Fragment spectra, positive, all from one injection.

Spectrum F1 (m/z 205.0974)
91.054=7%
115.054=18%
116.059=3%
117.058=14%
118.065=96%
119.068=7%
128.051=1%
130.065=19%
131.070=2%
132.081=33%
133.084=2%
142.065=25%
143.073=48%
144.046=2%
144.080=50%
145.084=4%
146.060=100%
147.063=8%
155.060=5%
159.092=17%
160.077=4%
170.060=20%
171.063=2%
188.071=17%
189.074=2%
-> [M+H]+, C11H12N2O2, NC(Cc1c[nH]c2ccccc12)C(=O)O, Tryptophan [level 2]. (Organoheterocyclic compounds / Indoles and derivatives). Observed at 82 s.
Assigned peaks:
  91.054 C7H7+ (loss of C4H6N2O2)
  115.054 C9H7+ (loss of C2H6N2O2)
  117.058 C8H7N+•
  118.065 C8H8N+ from *c1c[nH]c2ccccc12
  130.065 C9H8N+ indolylmethyl (quinolinium)
  132.081 C9H10N+ from *Cc1c[nH]c2ccccc12
  142.065 C10H8N+ (loss of CH5NO2)
  143.073 C10H9N+•
  144.080 C10H10N+ (loss of CH3NO2)
  146.060 C9H8NO+ (loss of C2H5NO)
  159.092 C10H11N2+ tryptophan immonium
  170.060 C11H8NO+ (loss of H2O + NH3)
  188.071 C11H10NO2+ (loss of NH3)

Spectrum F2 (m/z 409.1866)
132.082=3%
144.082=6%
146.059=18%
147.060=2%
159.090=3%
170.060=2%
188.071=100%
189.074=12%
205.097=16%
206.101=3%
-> The ion is C22H25N4O4+. Likely class: Indoles and derivatives. Observed at 87 s.
Chance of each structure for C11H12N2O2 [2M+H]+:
  Tryptophan, NC(Cc1c[nH]c2ccccc12)C(=O)O 0.30
  other 0.70
Assigned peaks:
  146.059 C9H8NO+
  188.071 C11H10NO2+
  205.097 C11H13N2O2+

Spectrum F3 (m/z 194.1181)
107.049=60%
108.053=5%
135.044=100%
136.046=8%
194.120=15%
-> The ion is C11H16NO2+. Observed at 156 s.
Chance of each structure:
  (4-carboxyphenyl)methyl-trimethylazanium, C[N+](C)(C)Cc1ccc(C(=O)O)cc1 as [M]+ 0.14
  2-phenyl-2-(trimethylazaniumyl)acetate, C[N+](C)(C)C(C(=O)[O-])c1ccccc1 as [M+H]+ 0.03
  C[N+](C)(C)CC(=O)c1ccc(O)cc1 as [M]+ (in silico) 0.03
  other 0.80
Assigned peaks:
  107.049 C7H7O+ (loss of C4H9NO)
  135.044 C8H7O2+ (loss of C3H9N)

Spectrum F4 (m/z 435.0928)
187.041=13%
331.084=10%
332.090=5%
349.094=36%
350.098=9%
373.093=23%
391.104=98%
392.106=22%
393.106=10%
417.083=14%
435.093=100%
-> Unassigned. Observed at 164 s.

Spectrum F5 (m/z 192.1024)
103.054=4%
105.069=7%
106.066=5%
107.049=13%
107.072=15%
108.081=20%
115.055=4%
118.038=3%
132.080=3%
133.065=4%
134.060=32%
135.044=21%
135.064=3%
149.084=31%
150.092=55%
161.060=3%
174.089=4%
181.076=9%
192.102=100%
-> The ion is C11H14NO2+. Observed at 201 s.
Assigned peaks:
  103.054 C8H7+ (loss of C3H7NO2)
  105.069 C8H9+ (loss of C3H5NO2)
  106.066 C7H8N+ (loss of C4H6O2)
  107.049 C7H7O+ (loss of C4H7NO)
  107.072 C7H9N+•
  108.081 C7H10N+ (loss of C4H4O2)
  132.080 C9H10N+ (loss of C2H4O2)
  133.065 C9H9O+ (loss of C2H5NO)
  134.060 C8H8NO+ (loss of C3H6O)
  135.044 C8H7O2+ (loss of C3H7N)
  149.084 C9H11NO+•
  150.092 C9H12NO+ (loss of C2H2O)
  161.060 C10H9O2+ (loss of CH5N)
  192.102 C11H14NO2+ precursor

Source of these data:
Source given for the study: food metagenome
Instrument: maXis
Preparation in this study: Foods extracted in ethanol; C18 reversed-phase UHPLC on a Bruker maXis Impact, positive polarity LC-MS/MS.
Run details: extract: ethanol; method: C18 RP-UHPLC, positive mode, maXis Impact; dose: 10x dilution; material: food
Title: FOOD Project - Plate 1
